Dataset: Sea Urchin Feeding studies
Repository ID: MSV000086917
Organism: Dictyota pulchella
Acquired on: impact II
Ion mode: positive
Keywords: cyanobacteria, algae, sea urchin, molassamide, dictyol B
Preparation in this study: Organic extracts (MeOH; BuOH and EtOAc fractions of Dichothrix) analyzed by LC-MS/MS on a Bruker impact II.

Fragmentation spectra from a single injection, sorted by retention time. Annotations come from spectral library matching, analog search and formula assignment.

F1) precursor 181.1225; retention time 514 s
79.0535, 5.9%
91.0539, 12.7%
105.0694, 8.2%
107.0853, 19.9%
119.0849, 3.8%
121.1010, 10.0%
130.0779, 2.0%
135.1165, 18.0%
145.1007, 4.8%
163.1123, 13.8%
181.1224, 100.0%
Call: Formula C11H16O2, ion [M+H]+. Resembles Dihydroactinidiolide (CC1(C)CCCC2(C)OC(=O)C=C12) but not peak for peak; possibly an isomer. Compound class: Organoheterocyclic compounds > Benzofurans.
Peaks:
  79.0535 C6H7+
  91.0539 C7H7+ (loss of C4H10O2)
  105.0694 C8H9+ (loss of C3H8O2)
  107.0853 C8H11+ (loss of C3H6O2)
  119.0849 C9H11+ (loss of C2H6O2)
  163.1123 C11H15O+ (loss of H2O)
  181.1224 C11H17O2+ (precursor)

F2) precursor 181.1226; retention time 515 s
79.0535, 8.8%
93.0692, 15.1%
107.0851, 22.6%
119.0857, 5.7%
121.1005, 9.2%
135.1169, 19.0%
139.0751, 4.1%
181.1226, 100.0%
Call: Ion C11H17O2+, likely [M+H]+ of C11H16O2; structure open.
Peaks:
  79.0535 C6H7+
  93.0692 C7H9+ (loss of C4H8O2)
  107.0851 C8H11+ (loss of C3H6O2)
  119.0857 C9H11+ (loss of C2H6O2)
  139.0751 C8H11O2+ (loss of C3H6)
  181.1226 C11H17O2+ (precursor)
Structure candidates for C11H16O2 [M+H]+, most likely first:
  Dihydroactinidiolide, CC1(C)CCCC2(C)OC(=O)C=C12 (12%)
  1-adamantanecarboxylic-acid, O=C(O)C12CC3CC(CC(C3)C1)C2 (5%)
  Myrtenyl formate, CC1(C)C2CC=C(COC=O)C1C2 (5%)
  not listed (78%)

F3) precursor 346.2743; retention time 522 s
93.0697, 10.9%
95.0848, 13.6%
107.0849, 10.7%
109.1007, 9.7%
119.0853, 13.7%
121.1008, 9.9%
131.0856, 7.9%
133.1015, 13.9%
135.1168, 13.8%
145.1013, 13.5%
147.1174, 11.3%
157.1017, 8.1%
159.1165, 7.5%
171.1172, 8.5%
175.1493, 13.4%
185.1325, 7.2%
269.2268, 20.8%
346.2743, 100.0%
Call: The ion is C22H36NO2+.
Peaks:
  93.0697 C7H9+
  95.0848 C7H11+
  107.0849 C8H11+
  109.1007 C8H13+
  119.0853 C9H11+
  269.2268 C20H29+ (loss of C2H7NO2)
  346.2743 C22H36NO2+ (precursor)

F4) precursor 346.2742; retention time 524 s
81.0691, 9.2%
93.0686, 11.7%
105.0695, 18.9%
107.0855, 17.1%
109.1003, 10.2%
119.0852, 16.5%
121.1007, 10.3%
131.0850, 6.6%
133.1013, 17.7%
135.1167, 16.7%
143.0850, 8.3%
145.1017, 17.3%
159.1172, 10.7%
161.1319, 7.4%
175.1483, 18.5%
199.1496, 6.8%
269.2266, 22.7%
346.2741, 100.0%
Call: The ion is C22H36NO2+.
Peaks:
  81.0691 C6H9+
  93.0686 C7H9+
  105.0695 C8H9+
  107.0855 C8H11+
  109.1003 C8H13+
  119.0852 C9H11+
  143.0850 C11H11+
  161.1319 C12H17+
  175.1483 C13H19+
  269.2266 C20H29+ (loss of C2H7NO2)
  346.2741 C22H36NO2+ (precursor)

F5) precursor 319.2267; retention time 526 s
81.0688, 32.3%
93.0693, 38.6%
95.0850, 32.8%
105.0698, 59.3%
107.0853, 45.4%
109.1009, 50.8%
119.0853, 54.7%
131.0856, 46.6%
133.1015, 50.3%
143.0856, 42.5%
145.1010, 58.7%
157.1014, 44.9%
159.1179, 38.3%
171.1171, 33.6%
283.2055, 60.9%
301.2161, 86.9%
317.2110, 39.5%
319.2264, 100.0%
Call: The ion is C20H31O3+.
Peaks:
  81.0688 C6H9+
  93.0693 C7H9+
  95.0850 C7H11+
  105.0698 C8H9+
  107.0853 C8H11+
  109.1009 C8H13+
  119.0853 C9H11+
  143.0856 C11H11+
  283.2055 C20H27O+ (loss of 2 H2O)
  301.2161 C20H29O2+ (loss of H2O)
  319.2264 C20H31O3+ (precursor)

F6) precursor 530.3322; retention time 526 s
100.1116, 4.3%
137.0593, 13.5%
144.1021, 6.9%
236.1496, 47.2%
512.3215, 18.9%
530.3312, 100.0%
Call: Formula only (level 4): C27H47NO9, [M+H]+.
Peaks:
  100.1116 C6H14N+
  137.0593 C8H9O2+
  144.1021 C7H14NO2+
  236.1496 C10H22NO5+
  512.3215 C27H46NO8+ (loss of H2O)
  530.3312 C27H48NO9+ (precursor)

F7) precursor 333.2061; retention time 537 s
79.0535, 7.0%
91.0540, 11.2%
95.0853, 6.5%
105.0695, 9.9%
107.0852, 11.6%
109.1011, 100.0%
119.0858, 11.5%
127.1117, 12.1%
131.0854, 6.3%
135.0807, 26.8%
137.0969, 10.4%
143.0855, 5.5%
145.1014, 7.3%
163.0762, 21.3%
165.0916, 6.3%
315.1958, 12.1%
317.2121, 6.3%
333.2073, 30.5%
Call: The ion is C20H29O4+.
Peaks:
  79.0535 C6H7+
  91.0540 C7H7+
  95.0853 C7H11+
  105.0695 C8H9+
  107.0852 C8H11+
  109.1011 C8H13+
  119.0858 C9H11+
  127.1117 C8H15O+
  135.0807 C9H11O+
  143.0855 C11H11+
  315.1958 C20H27O3+ (loss of H2O)
  333.2073 C20H29O4+ (precursor)

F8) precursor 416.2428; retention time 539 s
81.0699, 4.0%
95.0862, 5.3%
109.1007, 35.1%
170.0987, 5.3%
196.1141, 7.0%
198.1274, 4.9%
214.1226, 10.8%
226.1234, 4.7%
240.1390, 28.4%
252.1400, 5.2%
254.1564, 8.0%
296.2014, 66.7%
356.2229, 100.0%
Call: No annotation.

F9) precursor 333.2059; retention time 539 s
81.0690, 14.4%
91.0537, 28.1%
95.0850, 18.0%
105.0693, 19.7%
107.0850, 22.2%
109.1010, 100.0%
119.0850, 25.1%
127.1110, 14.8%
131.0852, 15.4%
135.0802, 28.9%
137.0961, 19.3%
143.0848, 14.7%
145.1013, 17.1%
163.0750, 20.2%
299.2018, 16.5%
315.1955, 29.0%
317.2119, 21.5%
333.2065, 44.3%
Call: The ion is C20H29O4+.
Peaks:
  81.0690 C6H9+
  91.0537 C7H7+
  95.0850 C7H11+
  105.0693 C8H9+
  107.0850 C8H11+
  109.1010 C8H13+
  119.0850 C9H11+
  127.1110 C8H15O+
  135.0802 C9H11O+
  137.0961 C9H13O+
  143.0848 C11H11+
  163.0750 C10H11O2+
  315.1955 C20H27O3+ (loss of H2O)
  333.2065 C20H29O4+ (precursor)

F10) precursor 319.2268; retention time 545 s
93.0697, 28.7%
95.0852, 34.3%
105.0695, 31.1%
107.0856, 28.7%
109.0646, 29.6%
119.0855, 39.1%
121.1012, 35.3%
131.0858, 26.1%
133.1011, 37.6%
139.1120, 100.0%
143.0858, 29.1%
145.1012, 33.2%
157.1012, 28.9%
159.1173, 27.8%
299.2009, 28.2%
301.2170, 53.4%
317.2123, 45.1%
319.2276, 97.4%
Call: The ion is C20H31O3+.
Peaks:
  93.0697 C7H9+
  95.0852 C7H11+
  105.0695 C8H9+
  107.0856 C8H11+
  109.0646 C7H9O+
  119.0855 C9H11+
  139.1120 C9H15O+
  143.0858 C11H11+
  319.2276 C20H31O3+ (precursor)

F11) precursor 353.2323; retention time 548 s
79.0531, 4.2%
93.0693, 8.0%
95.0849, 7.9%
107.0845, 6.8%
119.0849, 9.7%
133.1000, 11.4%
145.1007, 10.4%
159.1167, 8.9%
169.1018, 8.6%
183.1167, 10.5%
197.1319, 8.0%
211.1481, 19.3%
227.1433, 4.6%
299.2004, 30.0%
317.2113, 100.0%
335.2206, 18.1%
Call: Ion C20H33O5+, likely [M+H]+ of C20H32O5; structure open.
Peaks:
  79.0531 C6H7+
  93.0693 C7H9+
  95.0849 C7H11+
  107.0845 C8H11+
  119.0849 C9H11+
  299.2004 C20H27O2+ (loss of 3 H2O)
  317.2113 C20H29O3+ (loss of 2 H2O)
  335.2206 C20H31O4+ (loss of H2O)
Structure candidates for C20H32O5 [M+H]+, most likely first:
  15-keto Prostaglandin E1, CCCCCC(=O)C=CC1C(O)CC(=O)C1CCCCCCC(=O)O (29%)
  20-hydroxy prostaglandin A1, O=C(O)CCCCCCC1C(=O)C=CC1C=CC(O)CCCCCO (8%)
  not listed (63%)

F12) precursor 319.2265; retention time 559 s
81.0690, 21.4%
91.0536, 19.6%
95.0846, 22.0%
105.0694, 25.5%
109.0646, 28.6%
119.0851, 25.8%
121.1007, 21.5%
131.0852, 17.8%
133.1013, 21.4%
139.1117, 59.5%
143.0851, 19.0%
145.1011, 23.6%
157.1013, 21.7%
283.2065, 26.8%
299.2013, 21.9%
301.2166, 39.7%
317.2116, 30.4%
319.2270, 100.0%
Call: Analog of pregnenolone (CC(=O)C1CCC2C3CC=C4CC(O)CCC4(C)C3CCC12C); mass difference +1.9793, +O -CH2. (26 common, 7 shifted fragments) That gives C20H30O3 ([M+H]+). Treat the relationship as a lead only.
Peaks:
  81.0690 C6H9+
  91.0536 C7H7+
  95.0846 C7H11+
  105.0694 C8H9+
  109.0646 C7H9O+
  119.0851 C9H11+
  143.0851 C11H11+
  301.2166 C20H29O2+ (loss of H2O)
  319.2270 C20H31O3+ (precursor)

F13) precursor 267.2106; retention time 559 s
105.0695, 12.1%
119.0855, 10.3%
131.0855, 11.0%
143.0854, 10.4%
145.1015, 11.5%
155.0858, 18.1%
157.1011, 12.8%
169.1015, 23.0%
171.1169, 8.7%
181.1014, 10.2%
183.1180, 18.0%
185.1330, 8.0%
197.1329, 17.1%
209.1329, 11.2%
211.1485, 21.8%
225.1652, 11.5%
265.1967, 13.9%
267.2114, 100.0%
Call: The ion is C20H27+.
Peaks:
  105.0695 C8H9+
  119.0855 C9H11+
  143.0854 C11H11+
  155.0858 C12H11+
  181.1014 C14H13+ (loss of C6H14)
  209.1329 C16H17+ (loss of C4H10)
  267.2114 C20H27+ (precursor)

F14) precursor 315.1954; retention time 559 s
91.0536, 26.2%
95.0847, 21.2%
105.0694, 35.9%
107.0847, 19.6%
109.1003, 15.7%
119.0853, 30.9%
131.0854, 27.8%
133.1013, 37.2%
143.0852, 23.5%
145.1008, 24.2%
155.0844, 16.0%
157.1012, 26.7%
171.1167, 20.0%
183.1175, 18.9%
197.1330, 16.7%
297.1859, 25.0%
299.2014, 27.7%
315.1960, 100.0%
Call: The ion is C20H27O3+.
Peaks:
  91.0536 C7H7+
  95.0847 C7H11+
  105.0694 C8H9+
  107.0847 C8H11+
  109.1003 C8H13+
  119.0853 C9H11+
  143.0852 C11H11+
  155.0844 C12H11+
  315.1960 C20H27O3+ (precursor)

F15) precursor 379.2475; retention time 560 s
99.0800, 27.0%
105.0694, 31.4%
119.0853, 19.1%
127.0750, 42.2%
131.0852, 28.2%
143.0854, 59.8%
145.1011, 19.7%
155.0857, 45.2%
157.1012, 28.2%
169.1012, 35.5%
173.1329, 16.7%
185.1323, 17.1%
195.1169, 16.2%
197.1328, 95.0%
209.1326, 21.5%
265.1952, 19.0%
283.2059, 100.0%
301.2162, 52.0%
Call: Ion C22H35O5+, likely [M+H]+ of C22H34O5; structure open.
Peaks:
  99.0800 C6H11O+
  105.0694 C8H9+
  119.0853 C9H11+
  127.0750 C7H11O2+
  143.0854 C11H11+
  155.0857 C12H11+
  195.1169 C15H15+
  265.1952 C20H25+
  283.2059 C20H27O+ (loss of C2H8O4)
  301.2162 C20H29O2+ (loss of C2H6O3)

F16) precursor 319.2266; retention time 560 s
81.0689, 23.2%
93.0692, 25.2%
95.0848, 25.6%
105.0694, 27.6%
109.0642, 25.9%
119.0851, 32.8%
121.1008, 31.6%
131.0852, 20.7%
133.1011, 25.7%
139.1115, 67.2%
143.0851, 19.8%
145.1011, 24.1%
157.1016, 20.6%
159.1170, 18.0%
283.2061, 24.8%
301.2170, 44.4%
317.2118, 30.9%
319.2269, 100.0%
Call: The ion is C20H31O3+.
Peaks:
  81.0689 C6H9+
  93.0692 C7H9+
  95.0848 C7H11+
  105.0694 C8H9+
  109.0642 C7H9O+
  119.0851 C9H11+
  139.1115 C9H15O+
  143.0851 C11H11+
  283.2061 C20H27O+ (loss of 2 H2O)
  319.2269 C20H31O3+ (precursor)

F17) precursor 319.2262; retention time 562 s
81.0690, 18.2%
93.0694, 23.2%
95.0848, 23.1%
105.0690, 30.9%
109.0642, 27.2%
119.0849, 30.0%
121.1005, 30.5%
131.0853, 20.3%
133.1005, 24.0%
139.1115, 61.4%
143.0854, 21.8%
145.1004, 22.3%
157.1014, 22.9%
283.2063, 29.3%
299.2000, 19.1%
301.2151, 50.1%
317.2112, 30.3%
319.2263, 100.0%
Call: The ion is C20H31O3+.
Peaks:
  81.0690 C6H9+
  93.0694 C7H9+
  95.0848 C7H11+
  105.0690 C8H9+
  109.0642 C7H9O+
  119.0849 C9H11+
  139.1115 C9H15O+
  143.0854 C11H11+
  301.2151 C20H29O2+ (loss of H2O)
  319.2263 C20H31O3+ (precursor)

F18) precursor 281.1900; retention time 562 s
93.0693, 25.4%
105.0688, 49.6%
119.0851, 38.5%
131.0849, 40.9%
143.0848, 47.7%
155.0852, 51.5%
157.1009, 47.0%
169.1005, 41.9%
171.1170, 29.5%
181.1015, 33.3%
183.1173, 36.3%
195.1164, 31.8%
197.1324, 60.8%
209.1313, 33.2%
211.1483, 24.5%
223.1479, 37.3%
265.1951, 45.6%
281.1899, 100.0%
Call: The ion is C20H25O+. Class: Prenol lipids.
Peaks:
  93.0693 C7H9+
  105.0688 C8H9+
  119.0851 C9H11+
  143.0848 C11H11+
  155.0852 C12H11+
  181.1015 C14H13+
  195.1164 C15H15+ (loss of C5H10O)
  209.1313 C16H17+ (loss of C4H8O)
  223.1479 C17H19+ (loss of C3H6O)
  281.1899 C20H25O+ (precursor)

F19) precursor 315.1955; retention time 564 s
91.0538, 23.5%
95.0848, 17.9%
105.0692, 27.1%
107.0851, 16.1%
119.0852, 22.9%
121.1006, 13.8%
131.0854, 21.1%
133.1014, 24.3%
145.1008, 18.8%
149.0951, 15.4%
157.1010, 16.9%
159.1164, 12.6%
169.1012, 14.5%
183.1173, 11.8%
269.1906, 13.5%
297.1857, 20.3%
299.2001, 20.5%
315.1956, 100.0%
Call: The ion is C20H27O3+.
Peaks:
  91.0538 C7H7+
  95.0848 C7H11+
  105.0692 C8H9+
  107.0851 C8H11+
  119.0852 C9H11+
  149.0951 C10H13O+
  315.1956 C20H27O3+ (precursor)

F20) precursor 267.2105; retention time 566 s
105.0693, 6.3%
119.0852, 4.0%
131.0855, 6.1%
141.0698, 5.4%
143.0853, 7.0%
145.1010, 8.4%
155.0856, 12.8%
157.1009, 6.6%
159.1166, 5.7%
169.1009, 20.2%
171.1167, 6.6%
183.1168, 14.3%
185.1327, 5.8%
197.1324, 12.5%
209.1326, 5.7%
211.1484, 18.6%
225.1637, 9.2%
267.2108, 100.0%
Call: The ion is C20H27+.
Peaks:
  105.0693 C8H9+
  119.0852 C9H11+
  141.0698 C11H9+
  143.0853 C11H11+
  155.0856 C12H11+
  209.1326 C16H17+ (loss of C4H10)
  225.1637 C17H21+ (loss of C3H6)
  267.2108 C20H27+ (precursor)

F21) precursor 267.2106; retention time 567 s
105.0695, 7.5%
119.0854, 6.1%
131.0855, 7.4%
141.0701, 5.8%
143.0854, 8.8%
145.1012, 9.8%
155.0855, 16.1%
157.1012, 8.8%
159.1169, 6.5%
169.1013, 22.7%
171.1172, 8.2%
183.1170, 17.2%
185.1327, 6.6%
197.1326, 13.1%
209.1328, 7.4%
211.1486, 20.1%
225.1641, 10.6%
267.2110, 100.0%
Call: The ion is C20H27+.
Peaks:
  105.0695 C8H9+
  119.0854 C9H11+
  141.0701 C11H9+
  143.0854 C11H11+
  155.0855 C12H11+
  209.1328 C16H17+ (loss of C4H10)
  225.1641 C17H21+ (loss of C3H6)
  267.2110 C20H27+ (precursor)

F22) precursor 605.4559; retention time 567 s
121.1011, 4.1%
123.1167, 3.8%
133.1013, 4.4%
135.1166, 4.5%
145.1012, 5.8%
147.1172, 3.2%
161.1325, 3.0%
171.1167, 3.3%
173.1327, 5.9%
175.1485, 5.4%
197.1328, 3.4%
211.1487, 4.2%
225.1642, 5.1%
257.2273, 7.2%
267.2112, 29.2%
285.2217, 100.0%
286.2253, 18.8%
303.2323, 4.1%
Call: The ion is C40H61O4+.
Peaks:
  175.1485 C13H19+
  225.1642 C17H21+
  285.2217 C20H29O+
  303.2323 C20H31O2+

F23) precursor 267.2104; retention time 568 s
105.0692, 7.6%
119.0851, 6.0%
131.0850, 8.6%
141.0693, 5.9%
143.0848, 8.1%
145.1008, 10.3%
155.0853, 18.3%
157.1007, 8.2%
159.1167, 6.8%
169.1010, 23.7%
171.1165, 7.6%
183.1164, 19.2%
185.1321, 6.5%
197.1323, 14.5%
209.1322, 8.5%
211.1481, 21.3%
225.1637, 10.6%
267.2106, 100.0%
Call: The ion is C20H27+.
Peaks:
  105.0692 C8H9+
  119.0851 C9H11+
  141.0693 C11H9+
  143.0848 C11H11+
  155.0853 C12H11+
  209.1322 C16H17+ (loss of C4H10)
  225.1637 C17H21+ (loss of C3H6)
  267.2106 C20H27+ (precursor)

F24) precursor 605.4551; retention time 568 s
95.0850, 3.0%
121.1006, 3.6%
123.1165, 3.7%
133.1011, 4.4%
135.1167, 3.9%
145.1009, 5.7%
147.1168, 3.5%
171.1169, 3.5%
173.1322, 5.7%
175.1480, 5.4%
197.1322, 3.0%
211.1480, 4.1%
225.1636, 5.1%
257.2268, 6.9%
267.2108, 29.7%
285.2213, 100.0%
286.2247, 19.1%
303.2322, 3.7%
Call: The ion is C40H61O4+.
Peaks:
  175.1480 C13H19+
  225.1636 C17H21+
  257.2268 C19H29+
  267.2108 C20H27+
  285.2213 C20H29O+

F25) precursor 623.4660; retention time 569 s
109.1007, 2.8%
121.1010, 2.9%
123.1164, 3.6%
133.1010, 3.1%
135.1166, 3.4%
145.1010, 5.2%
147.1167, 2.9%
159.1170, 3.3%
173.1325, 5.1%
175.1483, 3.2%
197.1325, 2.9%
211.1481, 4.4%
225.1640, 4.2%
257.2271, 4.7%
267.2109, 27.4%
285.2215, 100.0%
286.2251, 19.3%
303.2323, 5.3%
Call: Best ion formula, uncertain: C40H63O5+. This ion alone may not settle the call.
Peaks:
  225.1640 C17H21+
  267.2109 C20H27+
  285.2215 C20H29O+
  303.2323 C20H31O2+

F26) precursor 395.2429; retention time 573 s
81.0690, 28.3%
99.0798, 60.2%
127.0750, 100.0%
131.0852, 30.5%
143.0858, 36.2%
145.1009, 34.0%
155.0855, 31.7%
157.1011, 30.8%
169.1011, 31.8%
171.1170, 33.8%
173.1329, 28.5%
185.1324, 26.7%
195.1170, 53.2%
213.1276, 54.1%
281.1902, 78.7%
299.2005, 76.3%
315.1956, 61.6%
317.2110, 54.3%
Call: The ion is C22H35O6+.
Peaks:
  81.0690 C6H9+
  99.0798 C6H11O+
  127.0750 C7H11O2+
  143.0858 C11H11+
  155.0855 C12H11+
  195.1170 C15H15+
  213.1276 C15H17O+
  281.1902 C20H25O+
  299.2005 C20H27O2+ (loss of C2H8O4)
  315.1956 C20H27O3+ (loss of C2H8O3)
  317.2110 C20H29O3+ (loss of C2H6O3)

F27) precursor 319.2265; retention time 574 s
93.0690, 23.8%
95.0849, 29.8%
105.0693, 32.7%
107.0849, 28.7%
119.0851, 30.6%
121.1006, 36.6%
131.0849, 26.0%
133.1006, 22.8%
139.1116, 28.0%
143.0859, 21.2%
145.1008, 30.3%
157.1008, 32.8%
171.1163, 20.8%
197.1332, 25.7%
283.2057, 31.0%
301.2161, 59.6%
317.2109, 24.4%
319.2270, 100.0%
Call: The ion is C20H31O3+.
Peaks:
  93.0690 C7H9+
  95.0849 C7H11+
  105.0693 C8H9+
  107.0849 C8H11+
  119.0851 C9H11+
  139.1116 C9H15O+
  143.0859 C11H11+
  283.2057 C20H27O+ (loss of 2 H2O)
  301.2161 C20H29O2+ (loss of H2O)
  319.2270 C20H31O3+ (precursor)

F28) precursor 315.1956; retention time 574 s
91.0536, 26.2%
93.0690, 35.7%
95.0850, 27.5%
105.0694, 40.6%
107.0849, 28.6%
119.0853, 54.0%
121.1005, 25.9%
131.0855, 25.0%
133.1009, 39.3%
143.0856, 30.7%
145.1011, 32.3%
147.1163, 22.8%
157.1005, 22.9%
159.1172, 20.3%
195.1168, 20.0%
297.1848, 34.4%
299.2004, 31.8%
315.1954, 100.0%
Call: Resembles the [M+H-H2O]+ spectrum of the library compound (CC1(C(=O)O)CCCC2(C)C1CCC13CC(CCC21)C1(CO)OC31, m/z 317.2111); the precursor differs by -H2. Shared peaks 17, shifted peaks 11. That gives C20H27O3+. The scaffold is a hypothesis. Possibly an in-source product of F26.
Peaks:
  91.0536 C7H7+
  93.0690 C7H9+
  95.0850 C7H11+
  105.0694 C8H9+
  107.0849 C8H11+
  119.0853 C9H11+
  143.0856 C11H11+
  195.1168 C15H15+
  297.1848 C20H25O2+ (loss of H2O)
  315.1954 C20H27O3+ (precursor)

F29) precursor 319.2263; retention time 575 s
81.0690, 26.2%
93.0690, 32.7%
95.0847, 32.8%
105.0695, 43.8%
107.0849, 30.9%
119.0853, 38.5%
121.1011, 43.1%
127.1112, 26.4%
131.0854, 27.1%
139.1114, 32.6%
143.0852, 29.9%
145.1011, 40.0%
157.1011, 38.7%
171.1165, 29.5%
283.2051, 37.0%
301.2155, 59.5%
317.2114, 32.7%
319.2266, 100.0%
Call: The ion is C20H31O3+.
Peaks:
  81.0690 C6H9+
  93.0690 C7H9+
  95.0847 C7H11+
  105.0695 C8H9+
  107.0849 C8H11+
  119.0853 C9H11+
  127.1112 C8H15O+
  139.1114 C9H15O+
  143.0852 C11H11+
  283.2051 C20H27O+ (loss of 2 H2O)
  301.2155 C20H29O2+ (loss of H2O)
  319.2266 C20H31O3+ (precursor)
